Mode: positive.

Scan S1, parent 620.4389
133.086 100 C6H13O3+
89.060 84 C4H9O2+
233.191 47 C16H25O+
277.217 42 C18H29O2+
57.070 39 C4H9+
321.244 36 C20H33O3+
177.113 34 C8H17O4+
603.413 26 C32H59O10+ (loss of NH3)
491.285 18 C24H43O10+ (loss of C8H19N)
87.043 18
Result: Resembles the [M+NH4]+ spectrum of Nonoxynol-9 (CCCCCCCCCc1ccc(OCCOCCOCCOCCOCCOCCOCCOCCOCCO)cc1, m/z 634.4525); the precursor differs by -CH2. So [M+NH4]+ of C32H58O10. The scaffold is a hypothesis. tR 997 s.

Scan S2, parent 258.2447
230.249 100 C14H32NO+ (loss of CO)
240.232 32 C15H30NO+ (loss of H2O)
258.245 23 C15H32NO2+ (precursor)
57.069 15 C4H9+
197.031 12
72.044 10 C3H6NO+ (loss of C12H26O)
81.066 9
85.103 9 C6H13+ (loss of C9H19NO2)
71.084 6
212.239 6 C14H30N+ (loss of CH2O2)
Result: Likely formula C15H31NO2 ([M+H]+, ion C15H32NO2+). tR 993 s.
Candidates for C15H31NO2 [M+H]+, with the chance of each: CCCCCCCCCCCCN(C=O)CCO (in silico), p=0.20 | something else, p=0.80

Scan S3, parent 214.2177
214.218 100 C13H28NO+ (precursor)
57.071 38 C4H9+ (loss of C9H19NO)
71.086 23 C5H11+ (loss of C8H17NO)
85.100 17 C6H13+ (loss of C7H15NO)
Result: Composition C13H28NO+; not identified further. tR 1006 s.

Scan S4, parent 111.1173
69.071 100 C5H9+ (loss of C3H6)
55.055 49 C4H7+ (loss of C4H8)
58.065 20
67.052 12
69.093 7
Result: Composition C8H15+; not identified further. Possibly formed in the source. tR 984 s.

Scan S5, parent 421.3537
89.061 100
133.086 51
239.149 14 C10H23O6+ (loss of C13H26)
273.200 11
195.121 10
287.147 7
151.097 6 C6H15O4+
177.111 6
162.946 6
156.137 5
Result: Likely formula C23H48O6 ([M+H]+, ion C23H49O6+). Class: Organooxygen compounds. tR 1067 s.
Candidates for C23H48O6 [M+H]+, with the chance of each: 2-[2-[2-[2-(2-tridecoxyethoxy)ethoxy]ethoxy]ethoxy]ethanol, CCCCCCCCCCCCCOCCOCCOCCOCCOCCO, p=0.16 | CCCCCCCCCCCC(C)OCCOCCOCCOCCOCCO (in silico), p=0.08 | something else, p=0.76

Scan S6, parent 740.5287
740.534 100
599.504 8 C39H67O4+ (loss of C2H8NO4P)
716.652 3
723.529 3
723.376 1
728.525 1
681.484 1 C39H70O7P+ (loss of C2H5NO)
724.946 1
731.502 1
653.196 1
Result: Level 3: PE 36:4 | C41H74NO8P | [M+H]+. tR 987 s.

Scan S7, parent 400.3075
271.155 100 C14H23O5+ (loss of C8H19N)
133.087 60
165.092 51 C10H13O2+
89.060 50
57.069 40 C4H9+
121.065 37 C8H9O+
277.218 23
209.118 17 C12H17O3+ (loss of C10H25NO2)
147.082 15 C10H11O+
233.193 14
Result: Composition C22H42NO5+; not identified further. Class: Benzene and substituted derivatives. tR 989 s.

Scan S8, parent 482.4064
89.061 100
283.175 59 C12H27O7+ (loss of C13H29N)
133.087 44
177.112 26
59.049 10 C3H7O+
97.098 9
86.095 8
57.070 7 C4H9+
195.122 7 C8H19O5+
186.219 7
Result: Likely formula C25H52O7 ([M+NH4]+, ion C25H56NO7+). Class: Organooxygen compounds. tR 1060 s.
Candidates for C25H52O7 [M+NH4]+, with the chance of each: CCCCCCCCCCCCCOCCOCCOCCOCCOCCOCCO, p=0.50 | something else, p=0.50

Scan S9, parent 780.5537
780.552 100 C42H80NNaO8P+ (precursor)
184.074 60
721.482 53 C39H71NaO8P+ (loss of C3H9N)
597.486 48
146.981 46 C2H5NaO4P+
86.097 38 C5H12N+
756.554 17
575.504 15
109.100 12
95.087 12 C7H11+
Result: Composition C42H80NNaO8P+; not identified further. tR 1021 s.

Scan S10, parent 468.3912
89.060 100
133.086 77
283.175 55 C12H27O7+ (loss of C12H27N)
58.066 54
177.114 33
299.279 19
115.058 11
281.267 10
107.070 10 C4H11O3+
400.397 9
Result: Composition C24H54NO7+; not identified further. tR 1035 s.

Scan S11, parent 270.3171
270.315 100 C18H40N+ (precursor)
57.070 62 C4H9+
71.086 39 C5H11+ (loss of C13H29N)
141.163 13 C10H21+ (loss of C8H19N)
85.101 11 C6H13+ (loss of C12H27N)
88.044 8
220.941 6
58.073 4
209.989 3
Result: Composition C18H40N+; not identified further. Class: Organonitrogen compounds. tR 992 s.

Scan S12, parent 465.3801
89.060 100
133.087 77
177.112 12
351.973 9
239.147 9
74.047 8
286.922 7
283.178 6 C12H27O7+ (loss of C13H26)
91.074 6
433.208 5
Result: Likely formula C25H52O7 ([M+H]+, ion C25H53O7+). Class: Organooxygen compounds. tR 1066 s.
Candidates for C25H52O7 [M+H]+, with the chance of each: CCCCCCCCCCCCCOCCOCCOCCOCCOCCOCCO, p=0.18 | CCCCCCCCCCCC(C)OCCOCCOCCOCCOCCOCCO (in silico), p=0.09 | something else, p=0.73

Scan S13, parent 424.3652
133.086 100
89.060 87
239.149 71 C10H23O6+ (loss of C12H27N)
177.116 31
186.222 30 C12H28N+
214.254 27 C14H32N+
158.191 20 C10H24N+
130.161 19
242.286 17 C16H36N+ (loss of C6H14O6)
151.094 12
Result: Composition C22H50NO6+; not identified further. tR 1035 s.

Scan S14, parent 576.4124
89.060 100 C4H9O2+
133.086 93 C6H13O3+
277.217 51 C18H29O2+
57.070 42 C4H9+
177.114 32
559.388 21 C30H55O9+ (loss of NH3)
121.066 20 C8H9O+
87.046 18 C4H7O2+
576.416 14 C30H58NO9+ (precursor)
255.159 14 C14H23O4+
Result: Composition C30H58NO9+; not identified further. tR 996 s.

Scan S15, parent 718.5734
184.074 100 C5H15NO4P+
577.521 20 C37H69O4+ (loss of C3H12NO3P)
718.571 10 C40H81NO7P+ (precursor)
Result: [M+H]+ of PC O-32:1, C40H80NO7P (rule-based lipid annotation). Only the total of carbons and double bonds is known. tR 1038 s.

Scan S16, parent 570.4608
89.061 100 C4H9O2+
133.086 100 C6H13O3+
371.226 43 C16H35O9+ (loss of C13H29N)
177.110 27
283.178 16
442.189 12
57.069 12 C4H9+
87.044 10 C4H7O2+
478.329 10
477.315 9
Result: Likely formula C29H60O9 ([M+NH4]+, ion C29H64NO9+). Class: Organooxygen compounds. tR 1063 s.
Candidates for C29H60O9 [M+NH4]+, with the chance of each: CCCCCCCCCCCC(C)OCCOCCOCCOCCOCCOCCOCCOCCO, p=0.26 | CCCCCCCCCCCCCOCCOCCOCCOCCOCCOCCOCCOCCO, p=0.14 | CCCCCCCCCCC(CC)OCCOCCOCCOCCOCCOCCOCCOCCO (in silico), p=0.04 | CCCCCCC(CCCCCC)OCCOCCOCCOCCOCCOCCOCCOCCO (in silico), p=0.03 | something else, p=0.53

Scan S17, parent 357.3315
130.159 100 C8H20N+
116.054 19 C5H10NS+
172.116 18 C9H18NS+ (loss of C12H27N)
357.330 10 C21H45N2S+ (precursor)
57.069 7 C4H9+
Result: Likely formula C21H44N2S ([M+H]+, ion C21H45N2S+). Class: Thioureas. tR 1049 s.
Candidates for C21H44N2S [M+H]+, with the chance of each: CCCCCCCCCCCCNC(=S)N(CCCC)CCCC (in silico), p=0.22 | something else, p=0.78

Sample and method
Organism: Mus musculus
MS platform: 6545 Q-TOF LC/MS
Preparation in this study: BALF extracted with chloroform-methanol-water (1:3:1); LC-MS/MS on Agilent 6545 Q-TOF, Poroshell 120 SB-C18 column (2.1 x 100 mm, 2.7 um), positive electrospray.
Extract: chloroform-methanol-water (1:3:1)
Latitude and longitude as deposited: 40.00 N, 83.02 W
Health: ARDS (acute respiratory distress syndrome)
Material: bronchoalveolar lavage fluid
Treatment: IL-4 engineered extracellular vesicles
Title: Untargeted metabolomics of mice BALF (treatment of ARDS with EVs)
